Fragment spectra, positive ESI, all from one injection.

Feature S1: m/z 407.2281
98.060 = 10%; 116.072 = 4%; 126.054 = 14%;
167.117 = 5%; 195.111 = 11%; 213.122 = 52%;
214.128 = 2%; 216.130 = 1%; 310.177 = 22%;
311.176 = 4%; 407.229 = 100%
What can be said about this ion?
C20H31N4O5+; most likely C20H30N4O5 as [M+H]+. No structure assigned. Elutes at 0.6 min.
Peak assignments: 407.229 C20H31N4O5+ precursor | 311.176 C19H23N2O2+ | 310.177 C15H24N3O4+ | 213.122 C10H17N2O3+ | 195.111 C10H15N2O2+ | 167.117 C9H15N2O+ | 98.060 C5H8NO+
Structure candidates for C20H30N4O5 [M+H]+, most likely first: O=C(O)C1CCCN1C(=O)C1CCCN1C(=O)C1CCCN1C(=O)C1CCCN1 (in silico): 0.22 | O=C(OC(=O)C1CCCN1C(=O)C1CCCN1)C1CCCN1C(=O)C1CCCN1: 0.04 | something else: 0.74

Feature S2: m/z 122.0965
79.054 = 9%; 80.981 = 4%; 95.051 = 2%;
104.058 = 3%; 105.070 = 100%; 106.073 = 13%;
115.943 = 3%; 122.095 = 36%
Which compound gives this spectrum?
The ion is C8H12N+. Elutes at 0.7 min.
Peak assignments: 122.095 C8H12N+ precursor | 105.070 C8H9+ | 79.054 C6H7+

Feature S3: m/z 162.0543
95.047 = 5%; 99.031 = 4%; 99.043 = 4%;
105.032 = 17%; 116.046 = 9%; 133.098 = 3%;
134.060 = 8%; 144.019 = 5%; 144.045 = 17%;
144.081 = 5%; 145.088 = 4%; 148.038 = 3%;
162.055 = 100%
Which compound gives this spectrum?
The ion is C9H8NO2+. May be an in-source fragment. Elutes at 1.5 min.
Peak assignments: 162.055 C9H8NO2+ precursor | 144.045 C9H6NO+ | 134.060 C8H8NO+ | 105.032 C7H5O+

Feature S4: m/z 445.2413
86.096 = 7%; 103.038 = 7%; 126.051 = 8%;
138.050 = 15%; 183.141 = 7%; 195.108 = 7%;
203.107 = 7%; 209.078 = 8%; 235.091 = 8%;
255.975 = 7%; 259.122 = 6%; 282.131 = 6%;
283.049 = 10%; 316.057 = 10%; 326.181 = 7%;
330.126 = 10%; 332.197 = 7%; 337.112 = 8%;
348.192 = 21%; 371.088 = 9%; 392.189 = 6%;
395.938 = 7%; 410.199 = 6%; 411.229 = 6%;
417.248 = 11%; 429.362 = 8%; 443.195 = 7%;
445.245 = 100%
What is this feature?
C21H34N4NaO5+; most likely C21H34N4O5 as [M+Na]+. No structure assigned. Class: Polypeptides. This ion alone may not settle the call. Elutes at 1.9 min.
Peak assignments: 445.245 C21H34N4NaO5+ precursor | 417.248 C20H34N4NaO4+ | 348.192 C18H26N3O4+ | 332.197 C18H26N3O3+ | 282.131 C12H21NNaO5+ | 259.122 C18H15N2+ | 235.091 C9H14N3NaO3+• | 209.078 C9H14NaO4+ | 203.107 C13H15O2+ | 195.108 C5H15N4O4+ | 103.038 C4H7O3+ | 86.096 C5H12N+

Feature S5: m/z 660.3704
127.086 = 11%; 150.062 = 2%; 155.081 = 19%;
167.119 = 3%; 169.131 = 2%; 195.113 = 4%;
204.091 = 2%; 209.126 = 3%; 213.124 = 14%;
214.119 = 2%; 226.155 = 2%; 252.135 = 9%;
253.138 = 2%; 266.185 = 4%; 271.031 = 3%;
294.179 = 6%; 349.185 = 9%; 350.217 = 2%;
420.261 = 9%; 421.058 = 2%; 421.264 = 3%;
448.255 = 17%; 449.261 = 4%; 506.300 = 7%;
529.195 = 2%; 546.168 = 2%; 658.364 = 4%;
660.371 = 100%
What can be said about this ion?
C32H50N7O8+; most likely C32H49N7O8 as [M+H]+. No structure assigned. Elutes at 2.2 min.
Peak assignments: 448.255 C22H34N5O5+ | 271.031 C8H7N4O7+ | 266.185 C14H24N3O2+ | 226.155 C11H20N3O2+ | 214.119 C9H16N3O3+ | 213.124 C10H17N2O3+ | 195.113 C10H15N2O2+ | 155.081 C7H11N2O2+ | 127.086 C6H11N2O+
Structure candidates for C32H49N7O8 [M+H]+, most likely first: CC(C)C(NC(=O)C1CCCN1C(=O)C1CCCN1C(=O)C1CCCN1C(=O)CN)C(=O)N1CCCC1C(=O)N1CCCC1C(=O)O (in silico): 0.15 | something else: 0.85

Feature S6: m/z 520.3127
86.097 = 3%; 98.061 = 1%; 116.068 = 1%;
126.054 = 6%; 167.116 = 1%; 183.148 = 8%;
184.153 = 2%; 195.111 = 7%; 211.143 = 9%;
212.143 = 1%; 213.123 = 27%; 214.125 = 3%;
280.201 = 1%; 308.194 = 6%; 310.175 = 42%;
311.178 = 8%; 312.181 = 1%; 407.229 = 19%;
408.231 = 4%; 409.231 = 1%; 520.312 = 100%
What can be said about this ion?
C26H42N5O6+; most likely C26H41N5O6 as [M+H]+. No structure assigned. Class: Polypeptides. Elutes at 2.3 min.
Peak assignments: 520.312 C26H42N5O6+ precursor | 407.229 C20H31N4O5+ | 310.175 C15H24N3O4+ | 213.123 C10H17N2O3+ | 211.143 C11H19N2O2+ | 126.054 C6H8NO2+ | 86.097 C5H12N+
Structure candidates for C26H41N5O6 [M+H]+, most likely first: CCC(C)C(N)C(=O)N1CCCC1C(=O)N1CCCC1C(=O)N1CCCC1C(=O)N1CCCC1C(=O)O (in silico): 0.12 | CC(C)CC(N)C(=O)N1CCCC1C(=O)N1CCCC1C(=O)N1CCCC1C(=O)N1CCCC1C(=O)O (in silico): 0.08 | something else: 0.80

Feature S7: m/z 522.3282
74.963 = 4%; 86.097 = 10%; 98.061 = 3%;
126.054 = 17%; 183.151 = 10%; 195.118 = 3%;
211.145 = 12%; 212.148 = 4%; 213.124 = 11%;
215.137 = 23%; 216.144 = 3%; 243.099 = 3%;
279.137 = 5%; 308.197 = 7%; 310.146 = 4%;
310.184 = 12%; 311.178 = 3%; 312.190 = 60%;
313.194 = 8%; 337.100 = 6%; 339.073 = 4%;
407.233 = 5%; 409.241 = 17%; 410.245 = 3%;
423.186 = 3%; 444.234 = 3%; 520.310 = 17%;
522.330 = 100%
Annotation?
C26H44N5O6+; most likely C26H43N5O6 as [M+H]+. No structure assigned. Class: Polypeptides. Elutes at 2.4 min.
Peak assignments: 522.330 C26H44N5O6+ precursor | 407.233 C25H31N2O3+ | 312.190 C15H26N3O4+ | 308.197 C16H26N3O3+ | 279.137 C19H19O2+ | 243.099 C10H15N2O5+ | 216.144 C8H18N5O2+ | 213.124 C10H17N2O3+ | 211.145 C11H19N2O2+ | 195.118 C15H15+ | 126.054 C6H8NO2+ | 98.061 C5H8NO+ | 86.097 C5H12N+
Structure candidates for C26H43N5O6 [M+H]+, most likely first: CCC(C)C(N)C(=O)N1CCCC1C(=O)N1CCCC1C(=O)N1CCCC1C(=O)NC(C(=O)O)C(C)C (in silico): 0.08 | CC(C)CC(N)C(=O)N1CCCC1C(=O)N1CCCC1C(=O)N1CCCC1C(=O)NC(C(=O)O)C(C)C (in silico): 0.08 | something else: 0.84

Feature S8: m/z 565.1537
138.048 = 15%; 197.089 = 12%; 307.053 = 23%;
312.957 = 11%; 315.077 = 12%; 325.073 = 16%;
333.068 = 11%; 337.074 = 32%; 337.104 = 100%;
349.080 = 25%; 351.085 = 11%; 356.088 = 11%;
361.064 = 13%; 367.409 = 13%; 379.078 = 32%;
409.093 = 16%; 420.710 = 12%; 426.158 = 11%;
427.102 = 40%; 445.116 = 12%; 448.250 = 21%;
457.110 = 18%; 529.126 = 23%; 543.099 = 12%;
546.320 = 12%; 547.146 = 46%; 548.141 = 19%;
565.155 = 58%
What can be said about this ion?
The ion is C26H29O14+. Class: Flavonoids. Elutes at 2.5 min.
Peak assignments: 565.155 C26H29O14+ precursor | 547.146 C26H27O13+ | 457.110 C23H21O10+ | 427.102 C22H19O9+ | 356.088 C19H16O7+• | 351.085 C20H15O6+ | 337.104 C20H17O5+ | 337.074 C12H17O11+ | 333.068 C9H17O13+ | 325.073 C18H13O6+

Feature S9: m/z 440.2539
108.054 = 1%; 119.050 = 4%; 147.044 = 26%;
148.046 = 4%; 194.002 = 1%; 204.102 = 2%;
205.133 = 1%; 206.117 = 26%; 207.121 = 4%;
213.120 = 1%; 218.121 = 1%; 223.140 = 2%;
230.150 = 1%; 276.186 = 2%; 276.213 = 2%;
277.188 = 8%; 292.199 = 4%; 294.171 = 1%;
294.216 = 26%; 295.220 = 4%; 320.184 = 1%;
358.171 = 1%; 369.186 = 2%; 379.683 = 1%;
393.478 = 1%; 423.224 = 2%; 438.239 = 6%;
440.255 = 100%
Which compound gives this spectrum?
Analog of Dicoumaroyl Spermidine (O=C(C=Cc1ccc(O)cc1)NCCCCNCCCNC(=O)C=Cc1ccc(O)cc1); mass difference +2.0157, +H2. Ion C25H34N3O4+, neutral C25H33N3O4. The scaffold is a hypothesis. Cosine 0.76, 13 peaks. Elutes at 2.6 min.
Peak assignments: 440.255 C25H34N3O4+ precursor | 294.216 C16H28N3O2+ | 206.117 C12H16NO2+ | 205.133 C12H17N2O+ | 204.102 C12H14NO2+ | 147.044 C9H7O2+ | 119.050 C8H7O+

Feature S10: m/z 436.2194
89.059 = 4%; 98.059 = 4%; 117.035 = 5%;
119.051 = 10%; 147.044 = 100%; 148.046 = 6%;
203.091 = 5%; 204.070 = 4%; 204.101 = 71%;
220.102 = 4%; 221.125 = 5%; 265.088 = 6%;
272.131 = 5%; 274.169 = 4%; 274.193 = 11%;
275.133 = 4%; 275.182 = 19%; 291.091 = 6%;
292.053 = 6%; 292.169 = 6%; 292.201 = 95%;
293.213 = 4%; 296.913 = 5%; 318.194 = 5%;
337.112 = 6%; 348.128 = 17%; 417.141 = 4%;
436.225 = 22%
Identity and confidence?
The ion is C25H30N3O4+. Elutes at 2.8 min.
Peak assignments: 436.225 C25H30N3O4+ precursor | 318.194 C21H24N3+ | 292.169 C20H22NO+ | 265.088 C17H13O3+ | 204.101 C12H14NO2+ | 147.044 C9H7O2+ | 98.059 C5H8NO+

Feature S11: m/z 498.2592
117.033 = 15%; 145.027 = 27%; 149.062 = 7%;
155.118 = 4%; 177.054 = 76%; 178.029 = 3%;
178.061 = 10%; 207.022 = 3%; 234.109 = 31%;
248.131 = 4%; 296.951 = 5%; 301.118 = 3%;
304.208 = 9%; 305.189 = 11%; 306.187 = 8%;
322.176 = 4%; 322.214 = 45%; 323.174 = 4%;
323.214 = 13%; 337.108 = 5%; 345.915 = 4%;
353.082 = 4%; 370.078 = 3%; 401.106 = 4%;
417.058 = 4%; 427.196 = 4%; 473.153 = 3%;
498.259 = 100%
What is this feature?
Level 3: C27H35N3O6 | [M+H]+ | Di-feruloyl-spermidine or isomer | COc1cc(C=CC(=O)NCCCCNCCCNC(=O)C=Cc2ccc(O)c(OC)c2)ccc1O. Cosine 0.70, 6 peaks. Elutes at 2.9 min.
Peak assignments: 498.259 C27H36N3O6+ precursor | 305.189 C22H25O+ | 234.109 C8H16N3O5+ | 177.054 C10H9O3+

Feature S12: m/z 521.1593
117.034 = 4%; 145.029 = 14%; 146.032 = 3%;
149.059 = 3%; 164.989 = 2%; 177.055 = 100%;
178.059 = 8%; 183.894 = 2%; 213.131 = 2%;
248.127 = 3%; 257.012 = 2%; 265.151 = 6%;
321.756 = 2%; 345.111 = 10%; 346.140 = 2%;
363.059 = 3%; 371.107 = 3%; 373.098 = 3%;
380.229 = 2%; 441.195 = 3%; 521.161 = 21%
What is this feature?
C24H29N2O9S+; most likely C24H28N2O9S as [M+H]+. No structure assigned. Class: Cinnamic acids and derivatives. Elutes at 3.1 min.
Peak assignments: 521.161 C24H29N2O9S+ precursor | 177.055 C10H9O3+ | 145.029 C9H5O2+
Structure candidates for C24H28N2O9S [M+H]+, most likely first: COc1cc(C=CC(=O)NCCCCNC(=O)C=Cc2ccc(OS(=O)(=O)O)c(OC)c2)ccc1O (in silico): 0.14 | something else: 0.86

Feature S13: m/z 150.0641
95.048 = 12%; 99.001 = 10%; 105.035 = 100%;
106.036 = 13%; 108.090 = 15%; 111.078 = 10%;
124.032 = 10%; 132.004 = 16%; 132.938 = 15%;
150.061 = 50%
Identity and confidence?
No confident match or formula. Elutes at 3.9 min.

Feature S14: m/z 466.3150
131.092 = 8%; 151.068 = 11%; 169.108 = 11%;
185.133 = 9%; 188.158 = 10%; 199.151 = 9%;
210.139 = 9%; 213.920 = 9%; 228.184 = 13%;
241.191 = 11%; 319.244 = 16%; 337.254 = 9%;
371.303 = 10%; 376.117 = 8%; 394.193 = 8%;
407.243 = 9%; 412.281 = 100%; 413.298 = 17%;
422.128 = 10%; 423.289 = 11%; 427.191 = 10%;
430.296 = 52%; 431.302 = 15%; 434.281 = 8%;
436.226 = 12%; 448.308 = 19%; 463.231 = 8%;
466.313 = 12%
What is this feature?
The ion is C26H44NO6+. Elutes at 4.2 min.
Peak assignments: 466.313 C26H44NO6+ precursor | 448.308 C26H42NO5+ | 430.296 C26H40NO4+ | 412.281 C23H40O6+• | 407.243 C23H35O6+ | 337.254 C24H33O+ | 319.244 C24H31+ | 185.133 C14H17+

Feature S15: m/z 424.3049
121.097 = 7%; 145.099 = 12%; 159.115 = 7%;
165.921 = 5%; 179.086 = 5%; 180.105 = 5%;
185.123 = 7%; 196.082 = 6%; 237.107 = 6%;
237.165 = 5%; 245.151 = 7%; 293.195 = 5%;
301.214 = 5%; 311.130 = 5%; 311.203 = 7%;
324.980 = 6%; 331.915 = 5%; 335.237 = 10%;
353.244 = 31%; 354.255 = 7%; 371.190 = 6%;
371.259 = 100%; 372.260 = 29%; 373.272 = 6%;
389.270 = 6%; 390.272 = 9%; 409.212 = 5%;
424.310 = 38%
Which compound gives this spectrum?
The ion is C24H42NO5+. Elutes at 4.5 min.
Peak assignments: 424.310 C24H42NO5+ precursor | 389.270 C24H37O4+ | 371.259 C24H35O3+ | 335.237 C24H31O+ | 179.086 C14H11+
Structure candidates for C24H38O5 [M+NH4]+, most likely first: 3-alpha-7-beta-12-keto, CC(CCC(=O)O)C1CCC2C3C(O)CC4CC(O)CCC4(C)C3CC(=O)C12C: 0.26 | 7-Ketodeoxycholic acid, CC(CCC(=O)O)C1CCC2C3C(=O)CC4CC(O)CCC4(C)C3CC(O)C12C: 0.21 | 3beta,7alpha,12alpha-Trihydroxychol-5-en-24-oic Acid, CC(CCC(=O)O)C1CCC2C3C(O)C=C4CC(O)CCC4(C)C3CC(O)C12C: 0.07 | 3-Dehydrocholic acid, CC(CCC(=O)O)C1CCC2C3C(O)CC4CC(=O)CCC4(C)C3CC(O)C12C: 0.04 | CC(CCC(=O)O)C1CCC2C3C(O)CC4CC(O)CCC4(C)C3C(=O)CC12C: 0.04 | something else: 0.38

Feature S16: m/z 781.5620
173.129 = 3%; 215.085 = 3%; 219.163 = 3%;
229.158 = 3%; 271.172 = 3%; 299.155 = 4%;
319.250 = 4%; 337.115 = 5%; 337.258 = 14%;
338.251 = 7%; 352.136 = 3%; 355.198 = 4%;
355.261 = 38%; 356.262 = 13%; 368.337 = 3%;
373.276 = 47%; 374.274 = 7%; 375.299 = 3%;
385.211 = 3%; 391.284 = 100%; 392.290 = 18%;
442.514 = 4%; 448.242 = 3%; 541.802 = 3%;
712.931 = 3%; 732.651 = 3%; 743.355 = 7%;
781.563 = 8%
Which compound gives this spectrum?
The ion is C48H77O8+. Elutes at 4.9 min.
Peak assignments: 781.563 C48H77O8+ precursor | 391.284 C24H39O4+ | 373.276 C24H37O3+ | 355.261 C24H35O2+ | 337.258 C17H37O6+

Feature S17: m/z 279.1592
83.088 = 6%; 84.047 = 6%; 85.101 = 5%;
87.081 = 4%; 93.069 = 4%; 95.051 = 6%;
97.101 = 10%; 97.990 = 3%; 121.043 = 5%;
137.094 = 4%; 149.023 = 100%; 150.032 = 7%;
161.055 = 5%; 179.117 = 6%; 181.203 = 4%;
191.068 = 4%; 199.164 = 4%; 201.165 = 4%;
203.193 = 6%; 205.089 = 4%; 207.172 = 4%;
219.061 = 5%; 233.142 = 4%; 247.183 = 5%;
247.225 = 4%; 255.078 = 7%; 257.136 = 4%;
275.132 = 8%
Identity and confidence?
C16H23O4+; most likely C16H22O4 as [M+H]+. No structure assigned. Elutes at 6.1 min.
Peak assignments: 149.023 C8H5O3+ | 97.101 C7H13+ | 93.069 C7H9+ | 85.101 C6H13+
Structure candidates for C16H22O4 [M+H]+, most likely first: Dibutyl phthalate, CCCCOC(=O)c1ccccc1C(=O)OCCCC: 0.11 | 2-O-butan-2-yl 1-O-butyl benzene-1,2-dicarboxylate, CCCCOC(=O)c1ccccc1C(=O)OC(C)CC: 0.05 | Octyl hydrogen phthalate, CCCCCCCCOC(=O)c1ccccc1C(=O)O: 0.03 | something else: 0.81

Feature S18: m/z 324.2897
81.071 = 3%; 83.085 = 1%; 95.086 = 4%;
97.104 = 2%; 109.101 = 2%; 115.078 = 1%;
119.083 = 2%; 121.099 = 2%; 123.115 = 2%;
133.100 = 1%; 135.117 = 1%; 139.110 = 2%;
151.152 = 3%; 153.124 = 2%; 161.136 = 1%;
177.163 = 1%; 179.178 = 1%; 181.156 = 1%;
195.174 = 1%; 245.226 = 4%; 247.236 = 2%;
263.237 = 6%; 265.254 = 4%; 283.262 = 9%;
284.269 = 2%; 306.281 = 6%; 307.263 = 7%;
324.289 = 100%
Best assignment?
The ion is C20H38NO2+. Elutes at 6.4 min.
Peak assignments: 324.289 C20H38NO2+ precursor | 307.263 C20H35O2+ | 306.281 C20H36NO+ | 283.262 C18H35O2+ | 265.254 C18H33O+ | 263.237 C18H31O+ | 245.226 C18H29+ | 195.174 C13H23O+ | 177.163 C13H21+ | 139.110 C9H15O+ | 135.117 C10H15+ | 133.100 C10H13+ | 109.101 C8H13+ | 95.086 C7H11+ | 83.085 C6H11+ | 81.071 C6H9+

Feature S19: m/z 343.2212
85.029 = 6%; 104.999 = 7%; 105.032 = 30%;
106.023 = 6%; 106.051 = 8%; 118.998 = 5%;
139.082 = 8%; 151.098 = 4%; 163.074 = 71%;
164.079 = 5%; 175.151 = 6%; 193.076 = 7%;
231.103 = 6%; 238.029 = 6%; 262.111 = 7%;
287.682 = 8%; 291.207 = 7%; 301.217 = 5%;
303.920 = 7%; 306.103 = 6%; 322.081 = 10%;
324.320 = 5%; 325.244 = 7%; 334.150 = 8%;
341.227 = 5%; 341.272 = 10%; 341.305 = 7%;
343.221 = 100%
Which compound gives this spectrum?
Not annotated. Elutes at 6.5 min.

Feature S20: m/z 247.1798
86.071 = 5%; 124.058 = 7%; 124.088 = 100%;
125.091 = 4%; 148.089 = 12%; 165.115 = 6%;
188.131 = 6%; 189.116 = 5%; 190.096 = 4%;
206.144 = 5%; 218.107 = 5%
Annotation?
Level 2: C15H22N2O | [M+H]+ | CC(=O)NCCCCNCC=Cc1ccccc1. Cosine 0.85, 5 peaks. Elutes at 7.9 min.
Peak assignments: 148.089 C10H12O+•

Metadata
Source: Homo sapiens
Mass spectrometer: impact
Study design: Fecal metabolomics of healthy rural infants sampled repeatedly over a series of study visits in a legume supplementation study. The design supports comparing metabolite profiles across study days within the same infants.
Time: day 24
Clinical group: healthy
Method: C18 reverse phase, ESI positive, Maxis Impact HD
Material: feces
Extract: ethanol-water (9:1)
Dataset: Malawi Legume Study
Tags: Stool, metabolomics
